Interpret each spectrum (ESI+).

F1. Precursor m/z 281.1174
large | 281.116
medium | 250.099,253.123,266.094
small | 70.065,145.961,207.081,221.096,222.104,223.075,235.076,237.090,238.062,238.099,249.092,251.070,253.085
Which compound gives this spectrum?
The ion is C18H17O3+. (p = 1.00). Elutes at 2.3 min.
Peaks:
- m/z 207.081 C15H11O+ (loss of C3H6O2)
- m/z 221.096 C16H13O+ (loss of C2H4O2)
- m/z 222.104 C16H14O+•
- m/z 223.075 C15H11O2+ (loss of C3H6O)
- m/z 235.076 C16H11O2+ (loss of C2H6O)
- m/z 238.062 C15H10O3+•
- m/z 238.099 C16H14O2+•
- m/z 249.092 C17H13O2+ (loss of CH4O)
- m/z 250.099 C17H14O2+•
- m/z 251.070 C16H11O3+ (loss of C2H6)
- m/z 253.085 C16H13O3+ (loss of C2H4)
- m/z 253.123 C17H17O2+ (loss of CO)
- m/z 266.094 C17H14O3+•
- m/z 281.116 C18H17O3+ precursor

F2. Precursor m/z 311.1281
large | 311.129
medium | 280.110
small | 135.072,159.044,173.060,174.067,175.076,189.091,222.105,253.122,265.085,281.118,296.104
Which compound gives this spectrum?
The ion is C19H19O4+. (p = 0.99). Elutes at 2.3 min.
Peaks:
- m/z 159.044 C10H7O2+
- m/z 173.060 C11H9O2+
- m/z 174.067 C11H10O2+•
- m/z 175.076 C11H11O2+
- m/z 189.091 C12H13O2+
- m/z 222.105 C16H14O+•
- m/z 253.122 C17H17O2+ (loss of C2H2O2)
- m/z 265.085 C17H13O3+ (loss of C2H6O)
- m/z 280.110 C18H16O3+•
- m/z 281.118 C18H17O3+ (loss of CH2O)
- m/z 296.104 C18H16O4+•
- m/z 311.129 C19H19O4+ precursor

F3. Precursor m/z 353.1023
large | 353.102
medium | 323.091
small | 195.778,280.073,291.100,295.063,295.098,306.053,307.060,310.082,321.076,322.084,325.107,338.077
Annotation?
The ion is C20H17O6+. (p = 0.99). Elutes at 2.3 min.
Peaks:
- m/z 280.073 C17H12O4+•
- m/z 295.098 C18H15O4+ (loss of C2H2O2)
- m/z 307.060 C18H11O5+ (loss of C2H6O)
- m/z 321.076 C19H13O5+ (loss of CH4O)
- m/z 322.084 C19H14O5+•
- m/z 323.091 C19H15O5+ (loss of CH2O)
- m/z 325.107 C19H17O5+ (loss of CO)
- m/z 338.077 C19H14O6+•
- m/z 353.102 C20H17O6+ precursor

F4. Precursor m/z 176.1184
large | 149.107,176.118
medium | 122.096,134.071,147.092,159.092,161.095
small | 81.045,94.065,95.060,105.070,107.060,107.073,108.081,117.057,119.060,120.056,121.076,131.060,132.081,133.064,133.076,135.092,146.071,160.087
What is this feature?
The ion is C10H14N3+. (p = 1.00). Elutes at 2.4 min.
Peaks:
- m/z 105.070 C8H9+ (loss of C2H5N3)
- m/z 107.060 C6H7N2+ (loss of C4H7N)
- m/z 108.081 C7H10N+ (loss of C3H4N2)
- m/z 120.056 C6H6N3+ (loss of C4H8)
- m/z 122.096 C8H12N+ (loss of C2H2N2)
- m/z 132.081 C9H10N+ (loss of CH4N2)
- m/z 133.076 C8H9N2+ (loss of C2H5N)
- m/z 134.071 C7H8N3+ (loss of C3H6)
- m/z 135.092 C8H11N2+ (loss of C2H3N)
- m/z 146.071 C8H8N3+ (loss of C2H6)
- m/z 147.092 C9H11N2+ (loss of CH3N)
- m/z 149.107 C9H13N2+ (loss of HCN)
- m/z 159.092 C10H11N2+ (loss of NH3)
- m/z 160.087 C9H10N3+ (loss of CH4)
- m/z 161.095 C9H11N3+•
- m/z 176.118 C10H14N3+ precursor

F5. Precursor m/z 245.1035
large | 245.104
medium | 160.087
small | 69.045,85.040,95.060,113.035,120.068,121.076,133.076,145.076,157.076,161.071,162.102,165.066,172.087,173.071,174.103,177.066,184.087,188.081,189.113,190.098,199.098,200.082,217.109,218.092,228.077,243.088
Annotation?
Likely formula C12H12N4O2 ([M+H]+, ion C12H13N4O2+). (p = 0.96). Elutes at 2.4 min.
Peaks:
- m/z 95.060 C5H7N2+
- m/z 120.068 C7H8N2+•
- m/z 121.076 C7H9N2+
- m/z 133.076 C8H9N2+
- m/z 145.076 C9H9N2+
- m/z 157.076 C10H9N2+ (loss of C2H4N2O2)
- m/z 160.087 C9H10N3+ (loss of C3H3NO2)
- m/z 161.071 C9H9N2O+ (loss of C3H4N2O)
- m/z 162.102 C9H12N3+ (loss of C3HNO2)
- m/z 165.066 C8H9N2O2+ (loss of C4H4N2)
- m/z 172.087 C10H10N3+ (loss of C2H3NO2)
- m/z 173.071 C10H9N2O+ (loss of C2H4N2O)
- m/z 174.103 C10H12N3+ (loss of C2HNO2)
- m/z 177.066 C9H9N2O2+ (loss of C3H4N2)
- m/z 184.087 C11H10N3+ (loss of CH3NO2)
- m/z 188.081 C10H10N3O+ (loss of C2H3NO)
- m/z 189.113 C10H13N4+ (loss of C2O2)
- m/z 199.098 C11H11N4+ (loss of CH2O2)
- m/z 200.082 C11H10N3O+ (loss of CH3NO)
- m/z 217.109 C11H13N4O+ (loss of CO)
- m/z 228.077 C12H10N3O2+ (loss of NH3)
- m/z 245.104 C12H13N4O2+ precursor

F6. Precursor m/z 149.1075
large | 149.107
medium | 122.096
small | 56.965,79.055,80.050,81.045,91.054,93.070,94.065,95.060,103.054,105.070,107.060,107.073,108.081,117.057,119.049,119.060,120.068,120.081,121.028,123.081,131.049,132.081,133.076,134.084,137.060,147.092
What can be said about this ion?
The ion is C9H13N2+. (p = 1.00). Elutes at 2.4 min.
Peaks:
- m/z 80.050 C5H6N+ (loss of C4H7N)
- m/z 81.045 C4H5N2+ (loss of C5H8)
- m/z 91.054 C7H7+ (loss of C2H6N2)
- m/z 93.070 C7H9+ (loss of C2H4N2)
- m/z 94.065 C6H8N+ (loss of C3H5N)
- m/z 95.060 C5H7N2+ (loss of C4H6)
- m/z 103.054 C8H7+ (loss of CH6N2)
- m/z 105.070 C8H9+ (loss of CH4N2)
- m/z 107.060 C6H7N2+ (loss of C3H6)
- m/z 107.073 C7H9N+•
- m/z 108.081 C7H10N+ (loss of C2H3N)
- m/z 120.081 C8H10N+ (loss of CH3N)
- m/z 122.096 C8H12N+ (loss of HCN)
- m/z 132.081 C9H10N+ (loss of NH3)
- m/z 133.076 C8H9N2+ (loss of CH4)
- m/z 134.084 C8H10N2+•
- m/z 149.107 C9H13N2+ precursor

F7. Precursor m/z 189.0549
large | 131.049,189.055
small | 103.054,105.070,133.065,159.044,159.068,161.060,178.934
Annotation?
The ion is C11H9O3+. (p = 1.00). Elutes at 2.5 min.
Peaks:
- m/z 103.054 C8H7+ (loss of C3H2O3)
- m/z 131.049 C9H7O+ (loss of C2H2O2)
- m/z 159.044 C10H7O2+ (loss of CH2O)
- m/z 161.060 C10H9O2+ (loss of CO)
- m/z 189.055 C11H9O3+ precursor

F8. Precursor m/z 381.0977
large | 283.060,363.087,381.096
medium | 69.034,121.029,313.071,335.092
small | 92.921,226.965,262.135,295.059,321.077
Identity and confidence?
The ion is C21H17O7+. (p = 1.00). Elutes at 3.0 min.
Peaks:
- m/z 69.034 C4H5O+
- m/z 121.029 C7H5O2+
- m/z 283.060 C16H11O5+ (loss of C5H6O2)
- m/z 313.071 C17H13O6+ (loss of C4H4O)
- m/z 335.092 C20H15O5+ (loss of CH2O2)
- m/z 363.087 C21H15O6+ (loss of H2O)
- m/z 381.096 C21H17O7+ precursor

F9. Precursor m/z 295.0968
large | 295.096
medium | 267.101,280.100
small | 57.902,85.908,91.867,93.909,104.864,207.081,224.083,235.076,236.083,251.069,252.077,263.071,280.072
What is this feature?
The ion is C18H15O4+. (p = 1.00). Elutes at 3.1 min.
Peaks:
- m/z 207.081 C15H11O+ (loss of C3H4O3)
- m/z 224.083 C15H12O2+•
- m/z 235.076 C16H11O2+ (loss of C2H4O2)
- m/z 236.083 C16H12O2+•
- m/z 267.101 C17H15O3+ (loss of CO)
- m/z 295.096 C18H15O4+ precursor

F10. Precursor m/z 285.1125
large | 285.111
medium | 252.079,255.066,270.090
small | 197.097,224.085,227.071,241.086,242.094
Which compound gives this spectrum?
The ion is C17H17O4+. (p = 0.99). Elutes at 3.1 min.
Peaks:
- m/z 227.071 C14H11O3+ (loss of C3H6O)
- m/z 241.086 C15H13O3+ (loss of C2H4O)
- m/z 242.094 C15H14O3+•
- m/z 252.079 C16H12O3+•
- m/z 255.066 C15H11O4+ (loss of C2H6)
- m/z 270.090 C16H14O4+•
- m/z 285.111 C17H17O4+ precursor

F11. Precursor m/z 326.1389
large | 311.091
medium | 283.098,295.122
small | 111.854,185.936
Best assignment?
Unassigned. Elutes at 3.1 min.

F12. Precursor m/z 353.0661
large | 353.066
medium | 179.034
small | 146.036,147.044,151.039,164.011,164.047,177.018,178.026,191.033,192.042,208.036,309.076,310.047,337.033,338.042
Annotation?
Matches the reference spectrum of Daphnoretin. Formula C19H12O7, ion [M+H]+, structure o1c(=O)c(Oc2ccc3ccc(=O)oc3c2)cc2cc(OC)c(O)cc12. Belongs to Coumarins and derivatives. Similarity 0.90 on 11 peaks. Elutes at 3.6 min.
Peaks:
- m/z 177.018 C9H5O4+
- m/z 179.034 C9H7O4+
- m/z 192.042 C10H8O4+•
- m/z 309.076 C18H13O5+ (loss of CO2)
- m/z 338.042 C18H10O7+•
- m/z 353.066 C19H13O7+ precursor

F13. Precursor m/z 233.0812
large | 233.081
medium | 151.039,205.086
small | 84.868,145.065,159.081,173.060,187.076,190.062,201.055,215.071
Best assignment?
The ion is C13H13O4+. (p = 1.00). Elutes at 4.0 min.
Peaks:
- m/z 145.065 C10H9O+ (loss of C3H4O3)
- m/z 151.039 C8H7O3+ (loss of C5H6O)
- m/z 159.081 C11H11O+ (loss of C2H2O3)
- m/z 173.060 C11H9O2+ (loss of C2H4O2)
- m/z 187.076 C12H11O2+ (loss of CH2O2)
- m/z 190.062 C11H10O3+•
- m/z 201.055 C12H9O3+ (loss of CH4O)
- m/z 205.086 C12H13O3+ (loss of CO)
- m/z 215.071 C13H11O3+ (loss of H2O)
- m/z 233.081 C13H13O4+ precursor

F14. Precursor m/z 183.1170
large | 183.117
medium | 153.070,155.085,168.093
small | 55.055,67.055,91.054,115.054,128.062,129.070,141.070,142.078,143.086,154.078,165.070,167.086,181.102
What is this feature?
The ion is C14H15+. (p = 1.00). Elutes at 4.1 min.
Peaks:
- m/z 129.070 C10H9+ (loss of C4H6)
- m/z 141.070 C11H9+ (loss of C3H6)
- m/z 142.078 C11H10+•
- m/z 143.086 C11H11+ (loss of C3H4)
- m/z 153.070 C12H9+ (loss of C2H6)
- m/z 154.078 C12H10+•
- m/z 155.085 C12H11+ (loss of C2H4)
- m/z 167.086 C13H11+ (loss of CH4)
- m/z 168.093 C13H12+•
- m/z 183.117 C14H15+ precursor

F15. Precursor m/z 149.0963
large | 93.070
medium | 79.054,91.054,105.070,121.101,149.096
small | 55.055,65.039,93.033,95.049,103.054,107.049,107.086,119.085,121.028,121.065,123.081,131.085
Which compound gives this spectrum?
Likely formula C10H12O ([M+H]+, ion C10H13O+). (p = 0.70). Elutes at 4.2 min.
Chance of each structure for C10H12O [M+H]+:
- Mesitaldehyde, Cc1cc(C)c(C=O)c(C)c1: 0.11
- Cuminaldehyde, CC(C)c1ccc(C=O)cc1: 0.03
- 2,4,5-trimethylbenzaldehyde, Cc1cc(C)c(C=O)cc1C: 0.03
- none of these: 0.83
Peaks:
- m/z 79.054 C6H7+ (loss of C4H6O)
- m/z 91.054 C7H7+ (loss of C3H6O)
- m/z 93.033 C6H5O+ (loss of C4H8)
- m/z 93.070 C7H9+ (loss of C3H4O)
- m/z 95.049 C6H7O+ (loss of C4H6)
- m/z 105.070 C8H9+ (loss of C2H4O)
- m/z 107.049 C7H7O+ (loss of C3H6)
- m/z 119.085 C9H11+ (loss of CH2O)
- m/z 121.101 C9H13+ (loss of CO)
- m/z 149.096 C10H13O+ precursor

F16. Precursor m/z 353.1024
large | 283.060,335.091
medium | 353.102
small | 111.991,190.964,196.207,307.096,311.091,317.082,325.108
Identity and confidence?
The ion is C20H17O6+. (p = 0.99). Elutes at 4.2 min.
Peaks:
- m/z 283.060 C16H11O5+ (loss of C4H6O)
- m/z 307.096 C19H15O4+ (loss of CH2O2)
- m/z 325.108 C19H17O5+ (loss of CO)
- m/z 335.091 C20H15O5+ (loss of H2O)
- m/z 353.102 C20H17O6+ precursor

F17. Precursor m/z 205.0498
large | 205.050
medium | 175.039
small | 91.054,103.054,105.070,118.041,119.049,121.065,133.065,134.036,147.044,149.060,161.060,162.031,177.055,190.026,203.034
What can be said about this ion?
The ion is C11H9O4+. (p = 1.00). Elutes at 5.1 min.
Peaks:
- m/z 121.065 C8H9O+ (loss of C3O3)
- m/z 133.065 C9H9O+ (loss of C2O3)
- m/z 147.044 C9H7O2+ (loss of C2H2O2)
- m/z 149.060 C9H9O2+ (loss of C2O2)
- m/z 161.060 C10H9O2+ (loss of CO2)
- m/z 162.031 C9H6O3+•
- m/z 175.039 C10H7O3+ (loss of CH2O)
- m/z 177.055 C10H9O3+ (loss of CO)
- m/z 205.050 C11H9O4+ precursor

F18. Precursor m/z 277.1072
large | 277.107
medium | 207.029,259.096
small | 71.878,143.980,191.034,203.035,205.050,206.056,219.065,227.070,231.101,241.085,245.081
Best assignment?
The ion is C15H17O5+. Class: Coumarins and derivatives. (p = 1.00). Elutes at 5.2 min.
Peaks:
- m/z 191.034 C10H7O4+ (loss of C5H10O)
- m/z 203.035 C11H7O4+ (loss of C4H10O)
- m/z 205.050 C11H9O4+ (loss of C4H8O)
- m/z 207.029 C10H7O5+ (loss of C5H10)
- m/z 219.065 C12H11O4+ (loss of C3H6O)
- m/z 227.070 C14H11O3+ (loss of CH6O2)
- m/z 231.101 C14H15O3+ (loss of CH2O2)
- m/z 241.085 C15H13O3+ (loss of 2 H2O)
- m/z 245.081 C14H13O4+ (loss of CH4O)
- m/z 259.096 C15H15O4+ (loss of H2O)
- m/z 277.107 C15H17O5+ precursor

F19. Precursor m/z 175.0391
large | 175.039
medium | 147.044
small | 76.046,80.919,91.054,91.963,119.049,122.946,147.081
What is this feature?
The ion is C10H7O3+. (p = 1.00). Elutes at 5.2 min.
Peaks:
- m/z 91.054 C7H7+ (loss of C3O3)
- m/z 119.049 C8H7O+ (loss of C2O2)
- m/z 147.044 C9H7O2+ (loss of CO)
- m/z 175.039 C10H7O3+ precursor

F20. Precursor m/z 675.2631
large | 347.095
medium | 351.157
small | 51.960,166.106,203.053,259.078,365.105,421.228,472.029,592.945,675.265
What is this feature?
Likely formula C32H44O14 ([M+Na]+, ion C32H44NaO14+). (p = 0.98). Elutes at 5.7 min.
Peaks:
- m/z 347.095 C12H20NaO10+
- m/z 351.157 C20H24NaO4+
- m/z 365.105 C12H22NaO11+
- m/z 675.265 C32H44NaO14+ precursor

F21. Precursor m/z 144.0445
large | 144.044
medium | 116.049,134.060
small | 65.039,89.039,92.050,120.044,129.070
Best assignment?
The ion is C9H6NO+. (p = 1.00). Elutes at 5.9 min.
Peaks:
- m/z 89.039 C7H5+ (loss of C2HNO)
- m/z 116.049 C8H6N+ (loss of CO)
- m/z 144.044 C9H6NO+ precursor

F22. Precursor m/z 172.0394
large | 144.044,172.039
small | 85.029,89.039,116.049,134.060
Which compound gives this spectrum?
The ion is C10H6NO2+. (p = 0.99). Elutes at 5.9 min.
Peaks:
- m/z 116.049 C8H6N+ (loss of C2O2)
- m/z 144.044 C9H6NO+ (loss of CO)
- m/z 172.039 C10H6NO2+ precursor

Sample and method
Mass spectrometer: Q Exactive
Run type: standard
Method: ddMS2 collision energy 45 eV with in-source fragmentation
Material: NIH natural products library pooled plates 8, 10, 18, 20, 28
Title: IIN - Benchmarking dataset - NIH Natural Products - Dilutions and in-source fragmentation experiments
Repository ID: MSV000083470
